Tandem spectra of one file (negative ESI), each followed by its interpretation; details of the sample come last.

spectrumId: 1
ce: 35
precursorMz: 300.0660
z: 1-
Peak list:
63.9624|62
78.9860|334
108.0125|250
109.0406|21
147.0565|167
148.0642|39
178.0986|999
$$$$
Likely formula C11H15N3O5S ([M-H]-, ion C11H14N3O5S-). Estimated probability 0.96.
Assigned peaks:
178.0986 C9H12N3O-
147.0565 C8H7N2O-
108.0125 C2H6NO2S-
78.9860 CH3O2S-

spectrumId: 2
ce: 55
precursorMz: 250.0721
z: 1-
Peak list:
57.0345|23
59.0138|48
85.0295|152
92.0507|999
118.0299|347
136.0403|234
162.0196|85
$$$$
Likely formula C12H13NO5 ([M-H]-, ion C12H12NO5-). Class: Benzene and substituted derivatives. Estimated probability 0.99.
Assigned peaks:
136.0403 C7H6NO2-
118.0299 C7H4NO-
92.0507 C6H6N-
85.0295 C4H5O2-
59.0138 C2H3O2-
Possible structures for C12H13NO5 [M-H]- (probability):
O=C(Nc1ccc(C(=O)O)cc1)OCC=CCO (in silico) 0.09
O=C(Nc1ccc(C(=O)O)cc1)OC1CCOC1 (in silico) 0.04
none of these 0.87

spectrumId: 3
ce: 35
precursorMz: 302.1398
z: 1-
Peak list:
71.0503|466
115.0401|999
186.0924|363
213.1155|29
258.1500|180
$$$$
Composition C17H20NO4-; not identified further. Estimated probability 0.92.
Assigned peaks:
258.1500 C16H20NO2-
186.0924 C12H12NO-
115.0401 C5H7O3-
71.0503 C4H7O-

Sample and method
Mass spectrometer: Q Exactive Plus Orbitrap Thermo Scientific
